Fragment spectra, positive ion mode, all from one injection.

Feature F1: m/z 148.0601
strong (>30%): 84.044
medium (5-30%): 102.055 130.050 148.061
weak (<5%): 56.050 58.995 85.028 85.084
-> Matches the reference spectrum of glutamic acid. Formula C5H9NO4, ion [M+H]+, structure O=C(O)C(N)CCC(=O)O. Retention time: 38 s.
Fragment ions: 56.050: C3H6N+ (C2H4O4 lost); 84.044: C4H6NO+ (CH2O2 + H2O lost); 85.028: C4H5O2+ (CH5NO2 lost); 102.055: C4H8NO2+ (CH2O2 lost); 130.050: C5H8NO3+ (H2O lost); 148.061: precursor

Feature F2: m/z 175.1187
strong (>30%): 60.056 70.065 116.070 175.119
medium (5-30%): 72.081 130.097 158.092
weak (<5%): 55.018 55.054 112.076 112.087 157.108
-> Neutral formula C6H14N4O2 ([M+H]+); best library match Arginine, SMILES C(=N)(N)NCCCC(N)C(=O)O. Retention time: 37 s.
Fragment ions: 70.065: C4H8N+ (C2H7N3O2 lost); 72.081: C4H10N+ (C2H5N3O2 lost); 112.087: C5H10N3+ (CH5NO2 lost); 116.070: C5H10NO2+ (CH5N3 lost); 130.097: C5H12N3O+ (CH3NO lost); 158.092: C6H12N3O2+ (NH3 lost); 175.119: precursor

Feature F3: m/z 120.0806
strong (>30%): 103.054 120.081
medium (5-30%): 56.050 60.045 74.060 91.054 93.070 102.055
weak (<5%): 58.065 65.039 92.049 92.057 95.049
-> The ion is C8H10N+. Retention time: 5 s.
Fragment ions: 56.050: C3H6N+ (C5H4 lost); 91.054: C7H7+ (CH3N lost); 92.049: C6H6N+ (C2H4 lost); 93.070: C7H9+ (HCN lost); 103.054: C8H7+ (NH3 lost); 120.081: precursor

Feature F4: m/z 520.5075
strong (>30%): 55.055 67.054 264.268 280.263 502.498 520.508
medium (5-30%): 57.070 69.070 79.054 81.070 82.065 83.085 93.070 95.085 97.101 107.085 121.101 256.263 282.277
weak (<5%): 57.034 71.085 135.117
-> Cer 18:1;O2/16:0, C34H67NO3, [M+H-H2O]+; ceramide by its class-specific fragments. Retention time: 9 s.
Fragment ions: 55.055: C4H7+; 57.034: C3H5O+; 57.070: C4H9+; 67.054: C5H7+; 69.070: C5H9+; 71.085: C5H11+; 79.054: C6H7+; 81.070: C6H9+; 82.065: C5H8N+; 83.085: C6H11+; 93.070: C7H9+; 95.085: C7H11+; 97.101: C7H13+; 107.085: C8H11+; 121.101: C9H13+; 135.117: C10H15+; 256.263: C16H34NO+; 264.268: C18H34N+; 280.263: C18H34NO+; 502.498: C34H64NO+ (H2O lost); 520.508: precursor

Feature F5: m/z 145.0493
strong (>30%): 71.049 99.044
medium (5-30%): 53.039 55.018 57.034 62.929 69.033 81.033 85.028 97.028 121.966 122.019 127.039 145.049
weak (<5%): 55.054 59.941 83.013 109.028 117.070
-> The ion is C6H9O4+. Retention time: 13 s.
Fragment ions: 53.039: C4H5+ (C2H4O4 lost); 55.018: C3H3O+ (C3H6O3 lost); 57.034: C3H5O+ (C3H4O3 lost); 69.033: C4H5O+ (C2H4O3 lost); 71.049: C4H7O+ (C2H2O3 lost); 81.033: C5H5O+ (CH2O2 + H2O lost); 85.028: C4H5O2+ (C2H4O2 lost); 97.028: C5H5O2+ (CH4O2 lost); 99.044: C5H7O2+ (CH2O2 lost); 127.039: C6H7O3+ (H2O lost); 145.049: precursor

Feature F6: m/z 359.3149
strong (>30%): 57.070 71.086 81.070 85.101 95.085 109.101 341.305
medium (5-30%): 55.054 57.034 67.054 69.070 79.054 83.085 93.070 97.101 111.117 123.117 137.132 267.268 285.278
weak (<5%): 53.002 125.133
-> C21H43O4+; most likely C21H42O4 as [M+H]+. No structure assigned. Retention time: 5 s.
Fragment ions: 55.054: C4H7+; 57.034: C3H5O+; 57.070: C4H9+; 67.054: C5H7+; 69.070: C5H9+; 71.086: C5H11+; 79.054: C6H7+; 81.070: C6H9+; 83.085: C6H11+; 85.101: C6H13+; 93.070: C7H9+; 95.085: C7H11+; 97.101: C7H13+; 109.101: C8H13+; 111.117: C8H15+; 123.117: C9H15+; 137.132: C10H17+; 267.268: C18H35O+ (C3H8O3 lost); 285.278: C18H37O2+ (C3H6O2 lost); 341.305: C21H41O3+ (H2O lost)

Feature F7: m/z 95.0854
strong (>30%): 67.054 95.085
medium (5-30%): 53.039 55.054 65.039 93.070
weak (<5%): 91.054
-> The ion is C7H11+. Possibly formed in the source. Retention time: 12 s.
Fragment ions: 53.039: C4H5+ (C3H6 lost); 55.054: C4H7+ (C3H4 lost); 65.039: C5H5+ (C2H6 lost); 67.054: C5H7+ (C2H4 lost); 95.085: precursor

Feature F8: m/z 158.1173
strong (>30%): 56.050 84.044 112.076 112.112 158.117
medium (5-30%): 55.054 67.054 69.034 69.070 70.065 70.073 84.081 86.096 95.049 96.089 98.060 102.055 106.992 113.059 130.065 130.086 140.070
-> The ion is C8H16NO2+. Retention time: 10 s.
Fragment ions: 55.054: C4H7+ (C4H9NO2 lost); 56.050: C3H6N+ (C5H10O2 lost); 67.054: C5H7+ (C3H9NO2 lost); 69.034: C4H5O+ (C4H11NO lost); 69.070: C5H9+ (C3H7NO2 lost); 70.065: C4H8N+ (C4H8O2 lost); 84.044: C4H6NO+ (C4H10O lost); 84.081: C5H10N+ (C3H6O2 lost); 86.096: C5H12N+ (C3H4O2 lost); 95.049: C6H7O+ (C2H9NO lost); 98.060: C5H8NO+ (C3H8O lost); 102.055: C4H8NO2+ (C4H8 lost); 112.076: C6H10NO+ (C2H6O lost); 112.112: C7H14N+ (CH2O2 lost); 113.059: C6H9O2+ (C2H7N lost); 130.086: C6H12NO2+ (C2H4 lost); 158.117: precursor

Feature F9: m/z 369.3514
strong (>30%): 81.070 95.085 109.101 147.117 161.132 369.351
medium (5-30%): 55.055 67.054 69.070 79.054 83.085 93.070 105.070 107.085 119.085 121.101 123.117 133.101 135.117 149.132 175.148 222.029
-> Formula only (level 4): ion C27H45+; adduct uncertain. Retention time: 23 s.
Fragment ions: 55.055: C4H7+; 67.054: C5H7+; 69.070: C5H9+; 79.054: C6H7+; 81.070: C6H9+; 83.085: C6H11+; 93.070: C7H9+; 95.085: C7H11+; 105.070: C8H9+; 107.085: C8H11+; 109.101: C8H13+; 119.085: C9H11+; 121.101: C9H13+; 123.117: C9H15+; 133.101: C10H13+; 135.117: C10H15+; 147.117: C11H15+; 149.132: C11H17+; 161.132: C12H17+; 175.148: C13H19+ (C14H26 lost); 369.351: precursor

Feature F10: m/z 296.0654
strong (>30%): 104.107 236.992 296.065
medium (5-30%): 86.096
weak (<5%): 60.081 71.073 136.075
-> [M+K]+ of C8H20NO6P: Glycero-3-phosphocholine, C[N+](C)(C)CCOP(=O)([O-])OCC(O)CO. Retention time: 25 s.
Candidates for C8H20NO6P [M+K]+, with the chance of each: Glycero-3-phosphocholine, C[N+](C)(C)CCOP(=O)([O-])OCC(O)CO, p=0.94; other, p=0.06
Fragment ions: 86.096: C5H12N+; 104.107: C5H14NO+ choline; 236.992: C5H11KO6P+ (C3H9N lost); 296.065: precursor

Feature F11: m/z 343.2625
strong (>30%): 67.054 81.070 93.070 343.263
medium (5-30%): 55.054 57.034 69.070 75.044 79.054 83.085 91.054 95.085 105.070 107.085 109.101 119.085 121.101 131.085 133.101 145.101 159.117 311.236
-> Formula only (level 4): ion C23H35O2+; adduct uncertain. Retention time: 7 s.
Fragment ions: 55.054: C4H7+; 57.034: C3H5O+; 67.054: C5H7+; 69.070: C5H9+; 75.044: C3H7O2+; 79.054: C6H7+; 81.070: C6H9+; 83.085: C6H11+; 91.054: C7H7+; 93.070: C7H9+; 95.085: C7H11+; 105.070: C8H9+; 107.085: C8H11+; 109.101: C8H13+; 119.085: C9H11+; 121.101: C9H13+; 131.085: C10H11+; 133.101: C10H13+; 145.101: C11H13+ (C12H22O2 lost); 159.117: C12H15+ (C11H20O2 lost); 311.236: C22H31O+ (CH4O lost); 343.263: precursor

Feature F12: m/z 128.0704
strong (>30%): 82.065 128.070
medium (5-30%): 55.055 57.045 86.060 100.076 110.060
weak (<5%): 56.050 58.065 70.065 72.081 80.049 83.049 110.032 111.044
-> The ion is C6H10NO2+. Class: Carboxylic acids and derivatives. Retention time: 26 s.
Fragment ions: 55.055: C4H7+ (C2H3NO2 lost); 82.065: C5H8N+ (CH2O2 lost); 86.060: C4H8NO+ (C2H2O lost); 100.076: C5H10NO+ (CO lost); 110.060: C6H8NO+ (H2O lost); 128.070: precursor

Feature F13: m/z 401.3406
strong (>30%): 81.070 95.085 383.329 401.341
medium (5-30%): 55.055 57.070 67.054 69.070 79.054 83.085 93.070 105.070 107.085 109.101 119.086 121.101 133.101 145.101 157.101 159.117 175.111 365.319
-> The ion is C27H45O2+. Retention time: 6 s.
Fragment ions: 55.055: C4H7+; 57.070: C4H9+; 67.054: C5H7+; 69.070: C5H9+; 79.054: C6H7+; 81.070: C6H9+; 83.085: C6H11+; 93.070: C7H9+; 95.085: C7H11+; 105.070: C8H9+; 107.085: C8H11+; 109.101: C8H13+; 119.086: C9H11+; 121.101: C9H13+; 133.101: C10H13+; 145.101: C11H13+; 157.101: C12H13+; 159.117: C12H15+; 175.111: C12H15O+; 365.319: C27H41+ (2 H2O lost); 383.329: C27H43O+ (H2O lost); 401.341: precursor

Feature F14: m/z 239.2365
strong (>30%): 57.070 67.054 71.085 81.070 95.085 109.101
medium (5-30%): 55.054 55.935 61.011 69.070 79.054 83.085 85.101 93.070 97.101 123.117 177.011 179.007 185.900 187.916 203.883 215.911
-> The ion is C16H31O+. Retention time: 13 s.
Fragment ions: 55.054: C4H7+ (C12H24O lost); 57.070: C4H9+ (C12H22O lost); 67.054: C5H7+ (C11H24O lost); 69.070: C5H9+ (C11H22O lost); 71.085: C5H11+ (C11H20O lost); 79.054: C6H7+ (C10H24O lost); 81.070: C6H9+ (C10H22O lost); 83.085: C6H11+ (C10H20O lost); 85.101: C6H13+ (C10H18O lost); 93.070: C7H9+ (C9H22O lost); 95.085: C7H11+ (C9H20O lost); 97.101: C7H13+ (C9H18O lost); 109.101: C8H13+ (C8H18O lost); 123.117: C9H15+ (C7H16O lost)

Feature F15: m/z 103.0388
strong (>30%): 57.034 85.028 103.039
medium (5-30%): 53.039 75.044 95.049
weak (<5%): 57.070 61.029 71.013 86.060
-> C4H7O3+; most likely C4H6O3 as [M+H]+. No structure assigned. Retention time: 3 s.
Candidates for C4H6O3 [M+H]+, with the chance of each: 2-Oxobutyric acid, CCC(=O)C(=O)O, p=0.12; 3-hydroxy-2-methoxyprop-2-enal, COC(C=O)=CO, p=0.10; Methyl pyruvate, COC(=O)C(C)=O, p=0.05; Acetoacetic acid, CC(=O)CC(=O)O, p=0.04; other, p=0.69
Fragment ions: 57.034: C3H5O+ (CH2O2 lost); 61.029: C2H5O2+ (C2H2O lost); 75.044: C3H7O2+ (CO lost); 85.028: C4H5O2+ (H2O lost); 103.039: precursor

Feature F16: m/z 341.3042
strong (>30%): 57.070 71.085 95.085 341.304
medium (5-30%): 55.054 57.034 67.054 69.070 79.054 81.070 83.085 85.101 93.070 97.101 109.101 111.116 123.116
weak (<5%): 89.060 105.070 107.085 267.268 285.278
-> The ion is C21H41O3+. Retention time: 7 s.
Fragment ions: 55.054: C4H7+; 57.034: C3H5O+; 57.070: C4H9+; 67.054: C5H7+; 69.070: C5H9+; 71.085: C5H11+; 79.054: C6H7+; 81.070: C6H9+; 83.085: C6H11+; 85.101: C6H13+; 93.070: C7H9+; 95.085: C7H11+; 97.101: C7H13+; 105.070: C8H9+; 107.085: C8H11+; 109.101: C8H13+; 111.116: C8H15+; 123.116: C9H15+; 267.268: C18H35O+ (C3H6O2 lost); 285.278: C18H37O2+ (C3H4O lost); 341.304: precursor

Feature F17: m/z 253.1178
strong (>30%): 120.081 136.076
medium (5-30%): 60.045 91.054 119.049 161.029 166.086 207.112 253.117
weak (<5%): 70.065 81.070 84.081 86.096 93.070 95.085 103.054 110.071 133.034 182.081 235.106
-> [M+H]+ of C12H16N2O4. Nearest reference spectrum Ser-phe, NC(CO)C(=O)NC(Cc1ccccc1)C(=O)O; the fit is partial, so an isomer is as likely. Retention time: 28 s.
Fragment ions: 60.045: C2H6NO+ (C10H11NO3 lost); 70.065: C4H8N+ (C8H9NO4 lost); 81.070: C6H9+ (C6H8N2O4 lost); 84.081: C5H10N+ (C7H7NO4 lost); 86.096: C5H12N+ (C7H5NO4 lost); 95.085: C7H11+ (C5H6N2O4 lost); 120.081: C8H10N+ (C4H7NO4 lost); 136.076: C8H10NO+ (C4H7NO3 lost); 166.086: C9H12NO2+ (C3H5NO2 lost); 207.112: C11H15N2O2+ (CH2O2 lost); 253.117: precursor

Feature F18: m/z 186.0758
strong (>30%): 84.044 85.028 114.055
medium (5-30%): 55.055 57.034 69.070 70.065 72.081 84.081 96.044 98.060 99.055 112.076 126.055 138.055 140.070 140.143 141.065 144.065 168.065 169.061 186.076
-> The ion is C8H12NO4+. Retention time: 6 s.
Fragment ions: 55.055: C4H7+ (C4H5NO4 lost); 57.034: C3H5O+ (C5H7NO3 lost); 69.070: C5H9+ (C3H3NO4 lost); 70.065: C4H8N+ (C4H4O4 lost); 72.081: C4H10N+ (C4H2O4 lost); 84.044: C4H6NO+ (C4H6O3 lost); 84.081: C5H10N+ (C3H2O4 lost); 85.028: C4H5O2+ (C4H7NO2 lost); 96.044: C5H6NO+ (C3H6O3 lost); 98.060: C5H8NO+ (C3H4O3 lost); 112.076: C6H10NO+ (C2H2O3 lost); 114.055: C5H8NO2+ (C3H4O2 lost); 126.055: C6H8NO2+ (C2H4O2 lost); 138.055: C7H8NO2+ (CH4O2 lost); 140.070: C7H10NO2+ (CH2O2 lost); 144.065: C6H10NO3+ (C2H2O lost); 168.065: C8H10NO3+ (H2O lost); 186.076: precursor

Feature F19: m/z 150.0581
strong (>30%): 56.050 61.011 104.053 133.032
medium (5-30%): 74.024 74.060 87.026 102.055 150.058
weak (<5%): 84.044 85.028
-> Methionine, C5H11NO2S, [M+H]+, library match (level 2). SMILES C(=O)(O)C(N)CCSC Regioisomers cannot be ruled out by MS2. Retention time: 20 s.
Fragment ions: 56.050: C3H6N+ (C2H6O2S lost); 61.011: C2H5S+ (C3H7NO2 lost); 74.024: C2H4NO2+ (C3H8S lost); 74.060: C3H8NO+ (C2H4OS lost); 84.044: C4H6NO+ (CH6OS lost); 85.028: C4H5O2+ (CH7NS lost); 87.026: C4H7S+ (CH5NO2 lost); 102.055: C4H8NO2+ (CH4S lost); 104.053: C4H10NS+ (CH2O2 lost); 133.032: C5H9O2S+ (NH3 lost); 150.058: precursor

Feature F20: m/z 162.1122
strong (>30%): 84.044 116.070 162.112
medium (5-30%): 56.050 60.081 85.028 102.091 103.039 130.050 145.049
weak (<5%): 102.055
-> The ion is C7H16NO3+. Class: Organonitrogen compounds. Retention time: 27 s.
Fragment ions: 56.050: C3H6N+ (C4H10O3 lost); 60.081: C3H10N+ (C4H6O3 lost); 84.044: C4H6NO+ (C3H10O2 lost); 85.028: C4H5O2+ (C3H11NO lost); 102.091: C5H12NO+ (C2H4O2 lost); 103.039: C4H7O3+ (C3H9N lost); 116.070: C5H10NO2+ (C2H6O lost); 162.112: precursor

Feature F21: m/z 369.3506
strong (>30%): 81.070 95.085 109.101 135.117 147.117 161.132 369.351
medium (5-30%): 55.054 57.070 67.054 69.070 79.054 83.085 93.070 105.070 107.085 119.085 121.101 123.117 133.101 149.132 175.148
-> The ion is C27H45+. Retention time: 1 s.
Fragment ions: 55.054: C4H7+; 57.070: C4H9+; 67.054: C5H7+; 69.070: C5H9+; 79.054: C6H7+; 81.070: C6H9+; 83.085: C6H11+; 93.070: C7H9+; 95.085: C7H11+; 105.070: C8H9+; 107.085: C8H11+; 109.101: C8H13+; 119.085: C9H11+; 121.101: C9H13+; 123.117: C9H15+; 133.101: C10H13+; 135.117: C10H15+; 147.117: C11H15+; 149.132: C11H17+; 161.132: C12H17+; 175.148: C13H19+ (C14H26 lost); 369.351: precursor

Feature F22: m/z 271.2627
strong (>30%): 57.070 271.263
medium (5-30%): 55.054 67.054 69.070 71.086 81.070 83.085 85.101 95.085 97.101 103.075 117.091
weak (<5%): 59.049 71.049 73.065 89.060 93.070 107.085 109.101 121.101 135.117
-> C17H35O2+; most likely C17H34O2 as [M+H]+. No structure assigned. Retention time: 2 s.
Candidates for C17H34O2 [M+H]+, with the chance of each: Methyl hexadecanoate, CCCCCCCCCCCCCCCC(=O)OC, p=0.19; other, p=0.81
Fragment ions: 55.054: C4H7+; 57.070: C4H9+; 59.049: C3H7O+; 67.054: C5H7+; 69.070: C5H9+; 71.049: C4H7O+; 71.086: C5H11+; 73.065: C4H9O+ (C13H26O lost); 81.070: C6H9+ (C11H26O2 lost); 83.085: C6H11+ (C11H24O2 lost); 85.101: C6H13+ (C11H22O2 lost); 93.070: C7H9+ (C10H26O2 lost); 95.085: C7H11+ (C10H24O2 lost); 97.101: C7H13+ (C10H22O2 lost); 103.075: C5H11O2+ (C12H24 lost); 107.085: C8H11+ (C9H24O2 lost); 109.101: C8H13+ (C9H22O2 lost); 117.091: C6H13O2+ (C11H22 lost); 121.101: C9H13+ (C8H22O2 lost); 135.117: C10H15+ (C7H20O2 lost); 271.263: precursor

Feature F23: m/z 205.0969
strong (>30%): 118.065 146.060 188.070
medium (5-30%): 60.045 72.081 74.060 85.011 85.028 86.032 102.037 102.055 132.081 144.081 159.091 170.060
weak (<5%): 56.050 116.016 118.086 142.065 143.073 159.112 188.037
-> C11H12N2O2, [M+H]+: Tryptophan or an isomer (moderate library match). NC(Cc1c[nH]c2ccccc12)C(=O)O Could also be O=C(O)CNCc1c[nH]c2ccccc12. Retention time: 29 s.
Fragment ions: 118.065: C8H8N+ (C3H5NO2 lost); 132.081: C9H10N+ (C2H3NO2 lost); 142.065: C10H8N+ (CH5NO2 lost); 144.081: C10H10N+ (CH3NO2 lost); 146.060: C9H8NO+ (C2H5NO lost); 159.091: C10H11N2+ (CH2O2 lost); 170.060: C11H8NO+ (H2O + NH3 lost); 188.070: C11H10NO2+ (NH3 lost)

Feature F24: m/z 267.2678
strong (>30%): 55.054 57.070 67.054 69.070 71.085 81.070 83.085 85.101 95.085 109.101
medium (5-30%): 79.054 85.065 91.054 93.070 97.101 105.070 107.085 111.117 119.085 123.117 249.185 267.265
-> The ion is C18H35O+. Class: Fatty Acyls. Retention time: 5 s.
Fragment ions: 55.054: C4H7+; 57.070: C4H9+; 67.054: C5H7+; 69.070: C5H9+ (C13H26O lost); 71.085: C5H11+ (C13H24O lost); 79.054: C6H7+ (C12H28O lost); 81.070: C6H9+ (C12H26O lost); 83.085: C6H11+ (C12H24O lost); 85.065: C5H9O+ (C13H26 lost); 85.101: C6H13+ (C12H22O lost); 93.070: C7H9+ (C11H26O lost); 95.085: C7H11+ (C11H24O lost); 97.101: C7H13+ (C11H22O lost); 107.085: C8H11+ (C10H24O lost); 109.101: C8H13+ (C10H22O lost); 111.117: C8H15+ (C10H20O lost); 123.117: C9H15+ (C9H20O lost); 267.265: precursor

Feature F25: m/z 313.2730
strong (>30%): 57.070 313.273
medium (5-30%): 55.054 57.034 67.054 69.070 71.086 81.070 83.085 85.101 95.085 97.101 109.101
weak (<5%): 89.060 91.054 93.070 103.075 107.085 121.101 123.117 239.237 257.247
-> The ion is C19H37O3+. Retention time: 3 s.
Fragment ions: 55.054: C4H7+; 57.034: C3H5O+; 57.070: C4H9+; 67.054: C5H7+; 69.070: C5H9+; 71.086: C5H11+; 81.070: C6H9+; 83.085: C6H11+; 85.101: C6H13+; 91.054: C7H7+; 93.070: C7H9+; 95.085: C7H11+; 97.101: C7H13+; 103.075: C5H11O2+; 107.085: C8H11+; 109.101: C8H13+; 121.101: C9H13+ (C10H24O3 lost); 123.117: C9H15+ (C10H22O3 lost); 239.237: C16H31O+ (C3H6O2 lost); 257.247: C16H33O2+ (C3H4O lost); 313.273: precursor

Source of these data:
Organism: Mus musculus
Mass spectrometer: Q Exactive
Stomach position: right
Time: 89 days
Method: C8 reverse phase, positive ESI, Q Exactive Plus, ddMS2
Material: stomach tissue
Health: uninfected
Study: Mice GIMap Stomach Positive
